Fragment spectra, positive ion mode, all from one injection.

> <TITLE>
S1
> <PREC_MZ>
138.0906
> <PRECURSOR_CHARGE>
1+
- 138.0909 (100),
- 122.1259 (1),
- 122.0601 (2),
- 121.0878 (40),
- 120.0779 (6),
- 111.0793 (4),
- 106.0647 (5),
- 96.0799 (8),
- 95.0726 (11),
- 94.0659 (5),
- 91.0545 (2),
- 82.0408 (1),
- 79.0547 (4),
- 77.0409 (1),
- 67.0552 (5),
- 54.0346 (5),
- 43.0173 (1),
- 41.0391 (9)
Ion C8H12NO+, likely [M+H]+ of C8H11NO; structure open. (p = 0.72).
Ranked candidates: 0.25 2,4,6-Trimethylpyridine 1-oxide, Cc1cc(C)[n+]([O-])c(C)c1 as [M+H]+; 0.13 1-hydroxy-2,4,5-trimethylpyridin-1-ium, Cc1cc(C)[n+](O)cc1C as [M]+; 0.09 1-hydroxy-2,3,6-trimethylpyridin-1-ium, Cc1ccc(C)[n+](O)c1C as [M]+; 0.07 1-hydroxy-2,3,4-trimethylpyridin-1-ium, Cc1cc[n+](O)c(C)c1C as [M]+; 0.04 2,3,5-trimethyl-1-oxidopyridin-1-ium, Cc1cc(C)c(C)[n+]([O-])c1 as [M+H]+; 0.42 not listed
Peak assignments: 138.0909 precursor; 122.0601 C7H8NO+ (CH4 lost); 111.0793 C7H11O+ (HCN lost); 106.0647 C7H8N+ (CH4O lost); 96.0799 C6H10N+ (C2H2O lost); 94.0659 C6H8N+ (C2H4O lost); 91.0545 C7H7+ (CH5NO lost); 79.0547 C6H7+ (C2H5NO lost); 67.0552 C5H7+ (C3H5NO lost); 54.0346 C3H4N+ (C5H8O lost); 41.0391 C3H5+ (C5H7NO lost)

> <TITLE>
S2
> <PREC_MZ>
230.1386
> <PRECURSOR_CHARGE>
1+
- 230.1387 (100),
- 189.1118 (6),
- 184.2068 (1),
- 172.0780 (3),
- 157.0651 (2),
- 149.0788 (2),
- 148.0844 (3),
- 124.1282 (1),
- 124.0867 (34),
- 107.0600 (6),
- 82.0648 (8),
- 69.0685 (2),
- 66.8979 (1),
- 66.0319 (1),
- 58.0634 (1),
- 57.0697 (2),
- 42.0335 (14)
Composition C12H16N5+; not identified further. Likely class: Diazines. (p = 0.94).
Peak assignments: 230.1387 precursor; 189.1118 C10H13N4+ (C2H3N lost); 124.0867 C6H10N3+ (C6H6N2 lost); 107.0600 C6H7N2+ (C6H9N3 lost); 82.0648 C5H8N+ (C7H8N4 lost); 69.0685 C5H9+ (C7H7N5 lost); 57.0697 C4H9+ (C8H7N5 lost); 42.0335 C2H4N+ (C10H12N4 lost)

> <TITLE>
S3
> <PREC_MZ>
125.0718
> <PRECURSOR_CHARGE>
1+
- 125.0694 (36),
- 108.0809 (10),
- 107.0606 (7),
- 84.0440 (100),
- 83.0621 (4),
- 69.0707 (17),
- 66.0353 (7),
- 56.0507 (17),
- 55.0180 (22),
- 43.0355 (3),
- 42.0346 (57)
Composition C6H9N2O+; not identified further. (p = 0.91).
Peak assignments: 125.0694 precursor; 107.0606 C6H7N2+ (H2O lost); 84.0440 C4H6NO+ (C2H3N lost); 69.0707 C5H9+ (CN2O lost); 66.0353 C4H4N+ (C2H5NO lost); 56.0507 C3H6N+ (C3H3NO lost); 55.0180 C3H3O+ (C3H6N2 lost); 42.0346 C2H4N+ (C4H5NO lost)

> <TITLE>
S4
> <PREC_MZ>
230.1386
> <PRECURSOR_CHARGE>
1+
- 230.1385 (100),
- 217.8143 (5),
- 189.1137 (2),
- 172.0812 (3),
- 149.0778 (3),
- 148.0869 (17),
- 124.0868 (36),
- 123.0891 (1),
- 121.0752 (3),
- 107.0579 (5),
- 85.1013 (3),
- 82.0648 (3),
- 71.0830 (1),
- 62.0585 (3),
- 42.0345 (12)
Composition C12H16N5+; not identified further. (p = 0.94).
Peak assignments: 230.1385 precursor; 189.1137 C10H13N4+ (C2H3N lost); 148.0869 C8H10N3+ (C4H6N2 lost); 124.0868 C6H10N3+ (C6H6N2 lost); 121.0752 C7H9N2+ (C5H7N3 lost); 85.1013 C6H13+ (C6H3N5 lost); 82.0648 C5H8N+ (C7H8N4 lost); 42.0345 C2H4N+ (C10H12N4 lost)

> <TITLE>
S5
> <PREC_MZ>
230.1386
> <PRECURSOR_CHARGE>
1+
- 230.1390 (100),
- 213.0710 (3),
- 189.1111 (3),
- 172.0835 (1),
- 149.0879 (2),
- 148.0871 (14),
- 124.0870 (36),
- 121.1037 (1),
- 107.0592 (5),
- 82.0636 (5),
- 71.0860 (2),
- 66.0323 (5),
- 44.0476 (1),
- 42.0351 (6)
Composition C12H16N5+; not identified further. Likely class: Diazines. (p = 0.94).
Peak assignments: 230.1390 precursor; 148.0871 C8H10N3+ (C4H6N2 lost); 124.0870 C6H10N3+ (C6H6N2 lost); 107.0592 C6H7N2+ (C6H9N3 lost); 82.0636 C5H8N+ (C7H8N4 lost); 71.0860 C5H11+ (C7H5N5 lost); 66.0323 C4H4N+ (C8H12N4 lost); 42.0351 C2H4N+ (C10H12N4 lost)

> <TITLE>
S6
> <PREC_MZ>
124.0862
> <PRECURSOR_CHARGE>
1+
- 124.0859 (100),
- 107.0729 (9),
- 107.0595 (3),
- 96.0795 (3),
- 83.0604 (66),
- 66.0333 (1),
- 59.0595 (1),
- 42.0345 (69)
Composition C6H10N3+; not identified further. (p = 1.00).
Peak assignments: 124.0859 precursor; 107.0595 C6H7N2+ (NH3 lost); 83.0604 C4H7N2+ (C2H3N lost); 42.0345 C2H4N+ (C4H6N2 lost)

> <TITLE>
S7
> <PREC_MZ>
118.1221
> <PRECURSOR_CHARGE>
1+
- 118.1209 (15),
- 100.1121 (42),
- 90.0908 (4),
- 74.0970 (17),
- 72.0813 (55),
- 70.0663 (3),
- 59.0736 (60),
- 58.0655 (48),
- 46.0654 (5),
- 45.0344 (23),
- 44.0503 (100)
Neutral formula C6H15NO ([M+H]+); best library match N,N-Diethylethanolamine, SMILES CCN(CC)CCO. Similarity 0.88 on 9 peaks.
Peak assignments: 118.1209 precursor; 100.1121 C6H14N+ (H2O lost); 74.0970 C4H12N+ (C2H4O lost); 72.0813 C4H10N+ (C2H6O lost); 70.0663 C4H8N+ (C2H8O lost); 58.0655 C3H8N+ (C3H8O lost); 46.0654 C2H8N+ (C4H8O lost); 45.0344 C2H5O+ (C4H11N lost); 44.0503 C2H6N+ (C4H10O lost)

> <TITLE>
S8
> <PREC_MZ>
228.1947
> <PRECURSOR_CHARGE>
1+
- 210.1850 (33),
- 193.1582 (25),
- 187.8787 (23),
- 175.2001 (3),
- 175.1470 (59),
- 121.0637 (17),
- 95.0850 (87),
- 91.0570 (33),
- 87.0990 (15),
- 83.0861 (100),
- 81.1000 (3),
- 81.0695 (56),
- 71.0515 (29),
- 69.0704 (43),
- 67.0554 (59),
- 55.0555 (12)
Ion C13H26NO2+, likely [M+H]+ of C13H25NO2; structure open. (p = 0.70).
Ranked candidates for C13H25NO2 [M+H]+: 0.38 13-aminotridec-8-enoic acid, NCCCCC=CCCCCCCC(=O)O; 0.62 not listed
Peak assignments: 210.1850 C13H24NO+ (H2O lost); 193.1582 C13H21O+ (H2O + NH3 lost); 175.1470 C13H19+ (2 H2O + NH3 lost); 121.0637 C8H9O+ (C5H17NO lost); 95.0850 C7H11+ (C6H15NO2 lost); 83.0861 C6H11+ (C7H15NO2 lost); 81.0695 C6H9+ (C7H17NO2 lost); 69.0704 C5H9+ (C8H17NO2 lost); 67.0554 C5H7+ (C8H19NO2 lost); 55.0555 C4H7+ (C9H19NO2 lost)

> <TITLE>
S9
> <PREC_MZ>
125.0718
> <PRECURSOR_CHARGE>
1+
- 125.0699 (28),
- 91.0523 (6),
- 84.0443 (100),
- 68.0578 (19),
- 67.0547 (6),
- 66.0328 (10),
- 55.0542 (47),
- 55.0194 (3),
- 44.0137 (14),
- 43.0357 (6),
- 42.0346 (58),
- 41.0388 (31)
Composition C6H9N2O+; not identified further. (p = 0.91).
Peak assignments: 125.0699 precursor; 84.0443 C4H6NO+ (C2H3N lost); 67.0547 C5H7+ (CH2N2O lost); 66.0328 C4H4N+ (C2H5NO lost); 55.0542 C4H7+ (C2H2N2O lost); 44.0137 CH2NO+ (C5H7N lost); 42.0346 C2H4N+ (C4H5NO lost); 41.0388 C3H5+ (C3H4N2O lost)

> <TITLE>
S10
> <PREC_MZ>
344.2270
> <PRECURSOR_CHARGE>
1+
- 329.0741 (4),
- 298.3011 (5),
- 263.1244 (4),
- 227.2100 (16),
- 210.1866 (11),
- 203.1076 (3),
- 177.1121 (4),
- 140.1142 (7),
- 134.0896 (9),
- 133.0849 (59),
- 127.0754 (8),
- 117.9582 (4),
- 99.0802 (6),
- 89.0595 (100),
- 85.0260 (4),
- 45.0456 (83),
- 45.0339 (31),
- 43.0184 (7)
[M+NH4]+ of C14H30O8: heptaethylene glycol, OCCOCCOCCOCCOCCOCCOCCO. Likely class: Organooxygen compounds. (p = 0.94).
Ranked candidates for C14H30O8 [M+NH4]+: 0.94 heptaethylene glycol, OCCOCCOCCOCCOCCOCCOCCO; 0.06 not listed
Peak assignments: 210.1866 C13H24NO+ (CH10O7 lost); 177.1121 C8H17O4+ from *CCOCCOCCOCCO; 133.0849 C6H13O3+ from *CCOCCOCCO; 127.0754 C7H11O2+; 99.0802 C6H11O+; 89.0595 C4H9O2+ from *CCOCCO; 45.0339 C2H5O+; 43.0184 C2H3O+

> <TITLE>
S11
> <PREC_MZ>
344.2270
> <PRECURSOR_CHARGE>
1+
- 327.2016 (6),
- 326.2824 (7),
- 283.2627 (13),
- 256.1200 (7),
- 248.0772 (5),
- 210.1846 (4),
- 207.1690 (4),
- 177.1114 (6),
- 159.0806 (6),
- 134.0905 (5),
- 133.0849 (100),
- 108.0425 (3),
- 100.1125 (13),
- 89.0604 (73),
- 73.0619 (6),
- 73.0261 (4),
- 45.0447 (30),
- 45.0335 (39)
[M+NH4]+ of C14H30O8: heptaethylene glycol, OCCOCCOCCOCCOCCOCCOCCO. (p = 0.94).
Ranked candidates for C14H30O8 [M+NH4]+: 0.94 heptaethylene glycol, OCCOCCOCCOCCOCCOCCOCCO; 0.06 not listed
Peak assignments: 327.2016 C14H31O8+ (NH3 lost); 210.1846 C13H24NO+ (CH10O7 lost); 177.1114 C8H17O4+ from *CCOCCOCCOCCO; 159.0806 C11H11O+ (C3H23NO7 lost); 133.0849 C6H13O3+ from *CCOCCOCCO; 89.0604 C4H9O2+ from *CCOCCO; 45.0335 C2H5O+

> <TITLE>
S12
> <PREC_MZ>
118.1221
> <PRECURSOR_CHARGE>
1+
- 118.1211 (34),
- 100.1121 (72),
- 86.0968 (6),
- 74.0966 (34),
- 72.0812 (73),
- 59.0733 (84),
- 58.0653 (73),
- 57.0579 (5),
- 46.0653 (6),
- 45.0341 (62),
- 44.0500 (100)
Level 2: N,N-Diethylethanolamine | C6H15NO | [M+H]+ | CCN(CC)CCO. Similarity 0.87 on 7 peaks.
Peak assignments: 118.1211 precursor; 100.1121 C6H14N+ (H2O lost); 74.0966 C4H12N+ (C2H4O lost); 72.0812 C4H10N+ (C2H6O lost); 58.0653 C3H8N+ (C3H8O lost); 46.0653 C2H8N+ (C4H8O lost); 45.0341 C2H5O+ (C4H11N lost); 44.0500 C2H6N+ (C4H10O lost)

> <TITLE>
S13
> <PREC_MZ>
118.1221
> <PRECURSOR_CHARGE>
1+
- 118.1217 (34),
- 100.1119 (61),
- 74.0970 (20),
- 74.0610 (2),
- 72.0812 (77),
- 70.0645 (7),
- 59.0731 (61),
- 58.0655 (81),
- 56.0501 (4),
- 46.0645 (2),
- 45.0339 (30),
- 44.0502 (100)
C6H15NO, seen as [M+H]+. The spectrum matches N,N-Diethylethanolamine, CCN(CC)CCO (MSI level 2). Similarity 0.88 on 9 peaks.
Peak assignments: 118.1217 precursor; 100.1119 C6H14N+ (H2O lost); 74.0970 C4H12N+ (C2H4O lost); 72.0812 C4H10N+ (C2H6O lost); 70.0645 C4H8N+ (C2H8O lost); 58.0655 C3H8N+ (C3H8O lost); 56.0501 C3H6N+ (C3H10O lost); 46.0645 C2H8N+ (C4H8O lost); 45.0339 C2H5O+ (C4H11N lost); 44.0502 C2H6N+ (C4H10O lost)

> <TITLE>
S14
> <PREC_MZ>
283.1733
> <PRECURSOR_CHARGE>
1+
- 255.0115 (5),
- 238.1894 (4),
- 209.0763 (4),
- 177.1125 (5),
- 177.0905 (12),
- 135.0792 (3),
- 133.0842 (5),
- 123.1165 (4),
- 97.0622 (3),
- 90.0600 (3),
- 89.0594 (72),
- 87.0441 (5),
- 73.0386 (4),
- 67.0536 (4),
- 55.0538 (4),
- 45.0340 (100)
[M+H]+ of C12H26O7: Hexaethylene glycol, OCCOCCOCCOCCOCCOCCO. Likely class: Organooxygen compounds. (p = 0.94).
Ranked candidates for C12H26O7 [M+H]+: 0.94 Hexaethylene glycol, OCCOCCOCCOCCOCCOCCO; 0.06 not listed
Peak assignments: 177.1125 C8H17O4+ from *CCOCCOCCOCCO; 133.0842 C6H13O3+ from *CCOCCOCCO; 89.0594 C4H9O2+ from *CCOCCO; 87.0441 C4H7O2+ (C8H20O5 lost); 67.0536 C5H7+; 55.0538 C4H7+; 45.0340 C2H5O+

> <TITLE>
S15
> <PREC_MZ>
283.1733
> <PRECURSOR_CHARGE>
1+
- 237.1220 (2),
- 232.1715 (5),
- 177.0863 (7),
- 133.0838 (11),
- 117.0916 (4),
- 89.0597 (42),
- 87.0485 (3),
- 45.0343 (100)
[M+H]+ of C12H26O7: Hexaethylene glycol, OCCOCCOCCOCCOCCOCCO. (p = 0.96).
Ranked candidates for C12H26O7 [M+H]+: 0.96 Hexaethylene glycol, OCCOCCOCCOCCOCCOCCO; 0.04 not listed
Peak assignments: 89.0597 C4H9O2+ from *CCOCCO; 45.0343 C2H5O+

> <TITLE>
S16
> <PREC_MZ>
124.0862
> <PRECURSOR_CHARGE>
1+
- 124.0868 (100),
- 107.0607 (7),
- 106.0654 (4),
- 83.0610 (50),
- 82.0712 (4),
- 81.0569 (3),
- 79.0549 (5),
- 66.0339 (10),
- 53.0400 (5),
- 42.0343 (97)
Composition C6H10N3+; not identified further. (p = 1.00).
Peak assignments: 124.0868 precursor; 107.0607 C6H7N2+ (NH3 lost); 83.0610 C4H7N2+ (C2H3N lost); 66.0339 C4H4N+ (C2H6N2 lost); 53.0400 C4H5+ (C2H5N3 lost); 42.0343 C2H4N+ (C4H6N2 lost)

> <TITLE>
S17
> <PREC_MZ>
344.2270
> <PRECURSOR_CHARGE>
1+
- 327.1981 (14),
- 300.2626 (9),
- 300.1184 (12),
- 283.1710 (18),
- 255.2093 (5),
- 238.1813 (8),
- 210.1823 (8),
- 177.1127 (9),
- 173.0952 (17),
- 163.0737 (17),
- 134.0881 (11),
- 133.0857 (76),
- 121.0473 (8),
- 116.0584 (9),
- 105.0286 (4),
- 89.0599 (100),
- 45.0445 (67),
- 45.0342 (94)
[M+NH4]+ of C14H30O8: heptaethylene glycol, OCCOCCOCCOCCOCCOCCOCCO. Likely class: Organooxygen compounds. (p = 0.95).
Ranked candidates for C14H30O8 [M+NH4]+: 0.95 heptaethylene glycol, OCCOCCOCCOCCOCCOCCOCCO; 0.05 not listed
Peak assignments: 327.1981 C14H31O8+ (NH3 lost); 177.1127 C8H17O4+ from *CCOCCOCCOCCO; 173.0952 C12H13O+ (C2H21NO7 lost); 163.0737 C10H11O2+ (C4H23NO6 lost); 133.0857 C6H13O3+ from *CCOCCOCCO; 89.0599 C4H9O2+ from *CCOCCO; 45.0342 C2H5O+

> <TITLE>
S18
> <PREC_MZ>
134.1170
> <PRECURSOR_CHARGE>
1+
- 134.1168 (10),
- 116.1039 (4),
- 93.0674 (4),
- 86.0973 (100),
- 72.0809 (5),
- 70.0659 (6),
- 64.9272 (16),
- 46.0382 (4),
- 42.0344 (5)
Ion C6H16NO2+, likely [M+H]+ of C6H15NO2; structure open. (p = 0.91).
Peak assignments: 134.1168 precursor; 86.0973 C5H12N+ (CH4O2 lost); 72.0809 C4H10N+ (C2H6O2 lost); 70.0659 C4H8N+ (C2H8O2 lost); 42.0344 C2H4N+ (C4H12O2 lost)

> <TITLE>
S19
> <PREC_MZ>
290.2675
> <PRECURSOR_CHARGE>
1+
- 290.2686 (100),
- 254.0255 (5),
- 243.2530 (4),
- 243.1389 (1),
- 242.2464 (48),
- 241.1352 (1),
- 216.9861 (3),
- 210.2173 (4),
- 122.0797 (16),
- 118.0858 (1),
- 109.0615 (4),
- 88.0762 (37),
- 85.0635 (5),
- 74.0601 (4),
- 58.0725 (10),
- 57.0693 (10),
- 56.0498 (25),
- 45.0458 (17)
Composition C16H36NO3+; not identified further. Likely class: Organonitrogen compounds. (p = 0.99).
Ranked candidates for C16H35NO3 [M+H]+: 0.52 N,N-bis(2-hydroxyethyl)dodecan-1-amine oxide, CCCCCCCCCCCC[N+]([O-])(CCO)CCO; 0.48 not listed
Peak assignments: 290.2686 precursor; 242.2464 C15H32NO+ (CH4O2 lost); 122.0797 C4H12NO3+ (C12H24 lost); 88.0762 C4H10NO+; 85.0635 C5H9O+; 74.0601 C3H8NO+; 57.0693 C4H9+; 56.0498 C3H6N+

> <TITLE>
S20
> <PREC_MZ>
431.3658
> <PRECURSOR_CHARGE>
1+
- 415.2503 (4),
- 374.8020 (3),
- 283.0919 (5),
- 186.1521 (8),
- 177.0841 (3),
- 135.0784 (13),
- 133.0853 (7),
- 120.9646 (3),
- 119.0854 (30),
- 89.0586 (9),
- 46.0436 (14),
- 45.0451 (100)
Not annotated.

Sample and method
Source: Homo sapiens
Instrument: 6545 Q-TOF LC/MS
Project: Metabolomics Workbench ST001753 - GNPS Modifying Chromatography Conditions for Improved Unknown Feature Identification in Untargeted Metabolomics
Keywords: GNPS
